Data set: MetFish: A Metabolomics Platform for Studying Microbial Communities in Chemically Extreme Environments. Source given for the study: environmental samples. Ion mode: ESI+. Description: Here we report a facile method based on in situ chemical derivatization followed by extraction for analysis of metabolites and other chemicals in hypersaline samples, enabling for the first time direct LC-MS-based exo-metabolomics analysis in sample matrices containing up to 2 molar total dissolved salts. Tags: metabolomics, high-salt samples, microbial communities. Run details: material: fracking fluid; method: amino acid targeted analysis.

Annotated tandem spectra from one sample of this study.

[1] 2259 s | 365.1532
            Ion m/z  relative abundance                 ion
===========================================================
           306.1351                  53
           198.9581                  32
           173.0795                 709
           172.1075                 246
           172.0760                 990 C11H10NO+ loss of C7H15NO3S
           171.1042                 326
           170.0965                 154
           166.9863                  96
           159.0949                  43
           158.0923                 490
           157.0890                 766         C11H11N+•
           129.1472                 447
           128.1437                 999           C8H18N+
Call: Ion C18H25N2O4S+, likely [M+H]+ of C18H24N2O4S; structure open. Estimated probability 0.93.
Candidates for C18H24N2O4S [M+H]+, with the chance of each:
  CC(C)CC(NS(=O)(=O)c1cccc2c(N(C)C)cccc12)C(=O)O: 8%
  CCC(C)C(NS(=O)(=O)c1cccc2c(N(C)C)cccc12)C(=O)O: 7%
  something else: 85%

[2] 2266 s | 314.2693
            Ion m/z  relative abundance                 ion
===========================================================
           297.2422                 632
           297.1754                 164
           291.9016                 175
           279.2318                 757
           251.2367                 309
           183.1750                 246 C12H23O+ loss of C6H13NO2
           165.9780                 137
           163.1486                 164 C12H19+ loss of C6H17NO3
           149.1333                 163 C11H17+ loss of C7H19NO3
           137.1323                 243 C10H17+ loss of C8H19NO3
           135.1171                 207 C10H15+ loss of C8H21NO3
           123.1174                 199 C9H15+ loss of C9H21NO3
           109.1018                 565            C8H13+
            97.1019                 562            C7H13+
            95.0859                 840            C7H11+
            85.1019                 266            C6H13+
            83.0862                 850            C6H11+
            81.0705                 332             C6H9+
            71.0862                 818            C5H11+
            69.0706                 777             C5H9+
            67.0548                 228             C5H7+
            58.0659                 601
            57.0708                 999             C4H9+
Call: Ion formula C18H36NO3+; adduct and structure open. Estimated probability 0.99.

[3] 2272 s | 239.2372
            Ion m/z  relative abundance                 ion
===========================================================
           239.2368                  52         precursor
           222.0400                  95
           221.0707                 308
           205.1462                  44
           167.9939                  46
           163.0757                 285
           133.0857                  77
           133.0176                  55
           123.1168                  78 C9H15+ loss of C7H16O
           111.1166                  58 C8H15+ loss of C8H16O
           109.1014                 230 C8H13+ loss of C8H18O
           105.0338                 175
            99.0809                  45 C6H11O+ loss of C10H20
            97.1017                 163 C7H13+ loss of C9H18O
            95.0861                 535 C7H11+ loss of C9H20O
            89.0602                  69
            85.1020                 302 C6H13+ loss of C10H18O
            83.0861                 210 C6H11+ loss of C10H20O
            81.0705                 331 C6H9+ loss of C10H22O
            72.0450                 172
            71.0863                 551 C5H11+ loss of C11H20O
            69.0703                 234 C5H9+ loss of C11H22O
            67.0549                  90 C5H7+ loss of C11H24O
            59.0497                 201 C3H7O+ loss of C13H24
            58.0740                  43
            57.0707                 999 C4H9+ loss of C12H22O
            56.9655                  62
            55.0549                  56 C4H7+ loss of C12H24O
Call: Ion formula C16H31O+; adduct and structure open. Class: Fatty Acyls. Estimated probability 1.00.

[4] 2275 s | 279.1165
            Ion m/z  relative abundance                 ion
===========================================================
           279.1166                 999         precursor
           273.9334                  15
           265.0959                  47
           264.0931                 452     C13H16N2O2S+•
           174.0916                  26
           173.0796                  46
           172.0760                 498 C11H10NO+ loss of C3H9NOS
           171.1045                  84
           171.0142                  32
           170.0969                  32
           157.0889                 173         C11H11N+•
           150.0272                  16
           149.0236                 258
            95.0863                  19
            81.0706                  21 C6H9+ loss of C8H10N2O2S
            57.0708                  41             C4H9+
Call: Ion C14H19N2O2S+, likely [M+H]+ of C14H18N2O2S; structure open. Class: Naphthalenes. Estimated probability 0.98.
Candidates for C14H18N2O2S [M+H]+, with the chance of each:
  5-(dimethylamino)-N,N-dimethylnaphthalene-1-sulfonamide, CN(C)c1cccc2c(S(=O)(=O)N(C)C)cccc12: 21%
  5-(dimethylamino)-N-ethylnaphthalene-1-sulfonamide, CCNS(=O)(=O)c1cccc2c(N(C)C)cccc12: 17%
  something else: 62%

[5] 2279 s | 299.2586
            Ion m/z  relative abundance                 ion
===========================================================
           282.2801                 122
           281.1802                 124
           281.0513                 230
           268.2646                 212
           263.2364                 200
           245.2269                 303 C18H29+ loss of 3 H2O
           163.1480                 212 C12H19+ loss of C6H16O3
           161.1326                 221 C12H17+ loss of C6H18O3
           147.1172                 122 C11H15+ loss of C7H20O3
           141.1275                 254 C9H17O+ loss of C9H18O2
           137.1328                 305 C10H17+ loss of C8H18O3
           135.1170                 127 C10H15+ loss of C8H20O3
           133.1014                 115 C10H13+ loss of C8H22O3
           123.1172                 593 C9H15+ loss of C9H20O3
           121.1015                 301 C9H13+ loss of C9H22O3
           111.1174                 399 C8H15+ loss of C10H20O3
           109.1016                 696 C8H13+ loss of C10H22O3
            97.1019                 778            C7H13+
            95.0862                 924            C7H11+
            89.0604                 232
            85.1019                 497            C6H13+
            83.0863                 999            C6H11+
            81.0706                 687             C6H9+
            71.0864                 622            C5H11+
            69.0707                 832             C5H9+
            67.0550                 339             C5H7+
            57.0707                 940             C4H9+
            55.0550                 127             C4H7+
Call: Ion C18H35O3+, likely [M+H]+ of C18H34O3; structure open. Estimated probability 0.93.

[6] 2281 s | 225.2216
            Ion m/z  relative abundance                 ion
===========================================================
           213.1334                  70
           204.1295                 160
           195.1243                  76
           165.9782                 231
           151.1483                  45 C11H19+ loss of C4H10O
           147.0443                  32
           137.1331                 158 C10H17+ loss of C5H12O
           133.1046                 225
           124.1207                  39
           123.1172                 999 C9H15+ loss of C6H14O
           111.1173                 237 C8H15+ loss of C7H14O
           109.1018                 343 C8H13+ loss of C7H16O
           105.0340                  69
            99.0811                 159 C6H11O+ loss of C9H18
            97.1016                 141 C7H13+ loss of C8H16O
            95.0862                 369 C7H11+ loss of C8H18O
            91.0580                  70
            85.1018                  97 C6H13+ loss of C9H16O
            83.0861                  99 C6H11+ loss of C9H18O
            81.0706                 147 C6H9+ loss of C9H20O
            73.0655                  93 C4H9O+ loss of C11H20
            73.0472                  32
            71.0862                 208 C5H11+ loss of C10H18O
            69.0707                 564 C5H9+ loss of C10H20O
            67.0550                  42 C5H7+ loss of C10H22O
            57.0707                 288 C4H9+ loss of C11H20O
            56.9655                  38
            55.0551                  68 C4H7+ loss of C11H22O
Call: Ion formula C15H29O+; adduct and structure open. Estimated probability 1.00.
Candidates, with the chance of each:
  Cyclopentadecanone, O=C1CCCCCCCCCCCCCC1 as [M+H]+: 11%
  15-hydroxypentadecan-2-one, CC(=O)CCCCCCCCCCCCCO as [M+H-H2O]+: 8%
  13-hydroxypentadecan-2-one, CCC(O)CCCCCCCCCCC(C)=O as [M+H-H2O]+: 5%
  something else: 76%

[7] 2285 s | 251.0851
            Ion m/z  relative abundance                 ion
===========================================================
           251.0853                 999         precursor
           237.0622                 106
           236.0618                 772     C11H12N2O2S+•
           171.1045                  47
Call: Dansylamide, CN(C)c1cccc2c(S(N)(=O)=O)cccc12 or a close isomer (C12H14N2O2S, [M+H]+). Class: Naphthalenes. Estimated probability 0.99.
Candidates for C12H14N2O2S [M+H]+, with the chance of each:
  Dansylamide, CN(C)c1cccc2c(S(N)(=O)=O)cccc12: 48%
  something else: 52%

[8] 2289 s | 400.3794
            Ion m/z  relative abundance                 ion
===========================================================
           400.3773                 137         precursor
           312.2982                 149
           311.2949                 999 C20H39O2+ loss of C4H11NO
           296.2950                  37
           156.1383                  61          C9H18NO+
           107.0708                 331          C4H11O3+
            89.0603                 114
            85.1018                  59            C6H13+
            71.0863                  47            C5H11+
            57.0707                 121             C4H9+
Call: Ion formula C24H50NO3+; adduct and structure open. Estimated probability 0.96.
Candidates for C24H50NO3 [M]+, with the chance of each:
  2-hydroxyethyl-dimethyl-(2-octadecanoyloxyethyl)azanium, CCCCCCCCCCCCCCCCCC(=O)OCC[N+](C)(C)CCO: 37%
  something else: 63%

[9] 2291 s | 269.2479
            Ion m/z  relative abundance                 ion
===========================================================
           241.0684                 346
           195.1238                  97
           149.1325                 121
           137.1328                 154 C10H17+ loss of C7H16O2
           135.1169                 130 C10H15+ loss of C7H18O2
           125.0964                 145 C8H13O+ loss of C9H20O
           123.1171                 480 C9H15+ loss of C8H18O2
           121.1018                 178 C9H13+ loss of C8H20O2
           111.1174                 226 C8H15+ loss of C9H18O2
           109.1019                 820 C8H13+ loss of C9H20O2
           107.0860                 371 C8H11+ loss of C9H22O2
            97.1017                 581 C7H13+ loss of C10H20O2
            95.0862                 617 C7H11+ loss of C10H22O2
            93.0705                 102 C7H9+ loss of C10H24O2
            85.1017                 215 C6H13+ loss of C11H20O2
            83.0863                 705 C6H11+ loss of C11H22O2
            81.0703                 496 C6H9+ loss of C11H24O2
            71.0864                 683 C5H11+ loss of C12H22O2
            69.0706                 837             C5H9+
            57.0707                 999             C4H9+
            55.0549                 113             C4H7+
Call: Ion formula C17H33O2+; adduct and structure open. Estimated probability 1.00.
Candidates, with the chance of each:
  [(Z)-pentadec-11-enyl] acetate, CCCC=CCCCCCCCCCCOC(C)=O as [M+H]+: 9%
  CCCCCCCCCCCCCC(O)COC(C)=O as [M+H-H2O]+ (in silico): 4%
  something else: 87%

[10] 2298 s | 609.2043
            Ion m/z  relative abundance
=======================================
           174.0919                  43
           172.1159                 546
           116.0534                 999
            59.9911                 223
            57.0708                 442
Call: No annotation.

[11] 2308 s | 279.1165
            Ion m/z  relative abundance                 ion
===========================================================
           279.1167                 999         precursor
           265.0956                  33
           264.0932                 371     C13H16N2O2S+•
           174.0913                  28
           173.0793                  25
           172.0761                 361 C11H10NO+ loss of C3H9NOS
           171.1048                  65
           170.0967                  21
           157.0889                  62         C11H11N+•
           149.0237                 181
            57.0706                  27             C4H9+
Call: Ion C14H19N2O2S+, likely [M+H]+ of C14H18N2O2S; structure open. Class: Naphthalenes. Estimated probability 0.98.
Candidates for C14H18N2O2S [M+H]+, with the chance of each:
  5-(dimethylamino)-N,N-dimethylnaphthalene-1-sulfonamide, CN(C)c1cccc2c(S(=O)(=O)N(C)C)cccc12: 21%
  5-(dimethylamino)-N-ethylnaphthalene-1-sulfonamide, CCNS(=O)(=O)c1cccc2c(N(C)C)cccc12: 17%
  something else: 62%

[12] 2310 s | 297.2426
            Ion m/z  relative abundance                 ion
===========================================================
           297.2428                 129         precursor
           283.0318                 269
           281.0500                 145
           279.2316                 142
           257.2494                 231
           151.1481                 192 C11H19+ loss of C7H14O3
           149.1333                 153 C11H17+ loss of C7H16O3
           137.1322                 198
           135.1176                 186 C10H15+ loss of C8H18O3
           123.1176                 151 C9H15+ loss of C9H18O3
           121.1017                 296 C9H13+ loss of C9H20O3
           111.1179                 262 C8H15+ loss of C10H18O3
           109.1017                 653 C8H13+ loss of C10H20O3
            99.1366                 129
            99.0814                 144 C6H11O+ loss of C12H22O2
            97.1017                 563            C7H13+
            95.0861                 841            C7H11+
            85.1018                 250            C6H13+
            83.0861                 663            C6H11+
            81.0705                 617             C6H9+
            71.0862                 664            C5H11+
            69.0706                 618             C5H9+
            57.0707                 999             C4H9+
Call: Ion formula C18H33O3+; adduct and structure open. Estimated probability 1.00.

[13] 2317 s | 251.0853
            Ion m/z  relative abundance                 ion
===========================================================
           251.0852                 999         precursor
           237.0622                 111
           236.0618                 748     C11H12N2O2S+•
           171.1047                  46
Call: Dansylamide, CN(C)c1cccc2c(S(N)(=O)=O)cccc12 or a close isomer (C12H14N2O2S, [M+H]+). Class: Naphthalenes. Estimated probability 0.99.
Candidates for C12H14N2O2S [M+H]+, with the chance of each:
  Dansylamide, CN(C)c1cccc2c(S(N)(=O)=O)cccc12: 48%
  something else: 52%

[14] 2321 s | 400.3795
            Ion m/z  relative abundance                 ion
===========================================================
           400.3778                 199         precursor
           312.2998                 161
           311.2950                 999 C20H39O2+ loss of C4H11NO
           311.2583                  33
           296.2938                  31
           174.0918                  39
           172.1159                 102
           116.0534                  51
           107.0708                 260          C4H11O3+
            89.0603                  90
            71.0862                  50            C5H11+
            62.9907                  33
            57.0707                 102             C4H9+
Call: Ion formula C24H50NO3+; adduct and structure open. Estimated probability 0.96.
Candidates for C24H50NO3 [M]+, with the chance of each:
  2-hydroxyethyl-dimethyl-(2-octadecanoyloxyethyl)azanium, CCCCCCCCCCCCCCCCCC(=O)OCC[N+](C)(C)CCO: 37%
  something else: 63%

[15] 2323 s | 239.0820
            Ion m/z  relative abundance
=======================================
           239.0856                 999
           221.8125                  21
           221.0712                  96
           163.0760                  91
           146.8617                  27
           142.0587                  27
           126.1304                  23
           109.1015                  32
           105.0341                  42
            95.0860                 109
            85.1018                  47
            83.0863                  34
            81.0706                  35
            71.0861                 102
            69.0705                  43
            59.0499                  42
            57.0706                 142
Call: No confident match or formula.

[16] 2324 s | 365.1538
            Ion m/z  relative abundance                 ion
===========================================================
           365.1533                 999         precursor
           360.7305                 117
           198.9586                 134
           197.9506                 237
           193.1466                 106        C12H19NO+•
           174.0921                 188
           173.0793                 831
           172.0761                 930 C11H10NO+ loss of C7H15NO3S
           171.1057                 140
           170.0966                 140
           166.9861                 743
           157.0886                 239         C11H11N+•
           129.1473                 193
           128.1439                 814           C8H18N+
            89.0606                 164
            86.0971                 142           C5H12N+
            62.9695                 187
            57.0708                 115             C4H9+
Call: Ion C18H25N2O4S+, likely [M+H]+ of C18H24N2O4S; structure open. Estimated probability 0.96.
Candidates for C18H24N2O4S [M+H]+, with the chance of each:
  CC(C)CC(NS(=O)(=O)c1cccc2c(N(C)C)cccc12)C(=O)O: 9%
  CCC(C)C(NS(=O)(=O)c1cccc2c(N(C)C)cccc12)C(=O)O: 7%
  something else: 84%

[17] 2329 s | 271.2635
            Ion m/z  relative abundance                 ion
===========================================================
           271.2655                 167         precursor
           251.0429                 140
           247.9262                 131
           240.2327                 662
           229.2168                 113 C14H29O2+ loss of C3H6
           229.1598                 480
           217.1949                 140
           211.1479                 124
           151.1113                 112
           147.1169                 112
           147.0808                 574
           135.1177                 380 C10H15+ loss of C7H20O2
           133.1014                 142
           123.1174                 398 C9H15+ loss of C8H20O2
           121.1013                 123 C9H13+ loss of C8H22O2
           111.1173                 127 C8H15+ loss of C9H20O2
           109.1017                 614 C8H13+ loss of C9H22O2
           103.0755                 138 C5H11O2+ loss of C12H24
            97.1017                 595 C7H13+ loss of C10H22O2
            95.0863                 721 C7H11+ loss of C10H24O2
            85.1020                 177 C6H13+ loss of C11H22O2
            83.0862                 527 C6H11+ loss of C11H24O2
            81.0705                 604 C6H9+ loss of C11H26O2
            72.0453                 180
            71.0863                 695            C5H11+
            69.0707                 999             C5H9+
            67.0550                 136             C5H7+
            57.0708                 550             C4H9+
Call: Ion C17H35O2+, likely [M+H]+ of C17H34O2; structure open. Estimated probability 1.00.
Candidates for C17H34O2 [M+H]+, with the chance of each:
  Isopropyl myristate, CCCCCCCCCCCCCC(=O)OC(C)C: 13%
  COC1(C)CCC(C(C)(CCCC(C)C)OC)C1C: 5%
  something else: 82%

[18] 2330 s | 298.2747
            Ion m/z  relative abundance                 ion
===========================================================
           281.0522                 189
           268.2632                 249
           257.2471                 303
           245.2258                 202
           234.9555                 137
           221.2744                 126
           123.1176                 196 C9H15+ loss of C9H21NO2
           121.1014                 166 C9H13+ loss of C9H23NO2
           111.1171                 169 C8H15+ loss of C10H21NO2
           109.1015                 664 C8H13+ loss of C10H23NO2
            97.1017                 692            C7H13+
            95.0861                 752            C7H11+
            85.1020                 319            C6H13+
            83.0863                 918            C6H11+
            81.0706                 305             C6H9+
            71.0863                 753            C5H11+
            69.0709                 903             C5H9+
            57.0708                 999             C4H9+
            55.0551                 144             C4H7+
Call: Ion formula C18H36NO2+; adduct and structure open. Estimated probability 1.00.

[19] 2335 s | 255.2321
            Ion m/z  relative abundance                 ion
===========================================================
           255.2325                  98         precursor
           237.0663                  73
           237.0074                 208
           219.2113                 206 C16H27+ loss of 2 H2O
           163.1486                 170
           153.1281                  73 C10H17O+ loss of C6H14O
           149.1327                 175
           135.1173                 244 C10H15+ loss of C6H16O2
           125.0965                  81 C8H13O+ loss of C8H18O
           123.1173                 173 C9H15+ loss of C7H16O2
           121.1016                 272 C9H13+ loss of C7H18O2
           111.1173                 413 C8H15+ loss of C8H16O2
           111.0809                 181 C7H11O+ loss of C9H20O
           109.1017                 236 C8H13+ loss of C8H18O2
           107.0857                  71 C8H11+ loss of C8H20O2
            97.1018                 729 C7H13+ loss of C9H18O2
            97.0658                  69 C6H9O+ loss of C10H22O
            95.0861                 232 C7H11+ loss of C9H20O2
            88.0222                 475
            87.0447                 179 C4H7O2+ loss of C12H24
            85.1019                 377 C6H13+ loss of C10H18O2
            83.0862                 820 C6H11+ loss of C10H20O2
            81.0704                 345 C6H9+ loss of C10H22O2
            71.0864                 582 C5H11+ loss of C11H20O2
            69.0707                 999 C5H9+ loss of C11H22O2
            67.0549                  83 C5H7+ loss of C11H24O2
            57.0708                 792 C4H9+ loss of C12H22O2
            55.0551                  87             C4H7+
Call: Ion formula C16H31O2+; adduct and structure open. Class: Fatty Acyls. Estimated probability 1.00.

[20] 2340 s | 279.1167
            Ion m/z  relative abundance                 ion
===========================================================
           279.1167                 999         precursor
           274.0340                  10
           265.0955                  19
           264.0933                 257     C13H16N2O2S+•
           172.0761                 140 C11H10NO+ loss of C3H9NOS
           171.1042                  12
           170.1791                   9
           157.0892                  19
           149.0233                 129
            57.0708                  14             C4H9+
Call: Ion C14H19N2O2S+, likely [M+H]+ of C14H18N2O2S; structure open. Class: Naphthalenes. Estimated probability 0.96.
Candidates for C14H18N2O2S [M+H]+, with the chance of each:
  5-(dimethylamino)-N,N-dimethylnaphthalene-1-sulfonamide, CN(C)c1cccc2c(S(=O)(=O)N(C)C)cccc12: 21%
  5-(dimethylamino)-N-ethylnaphthalene-1-sulfonamide, CCNS(=O)(=O)c1cccc2c(N(C)C)cccc12: 17%
  something else: 62%
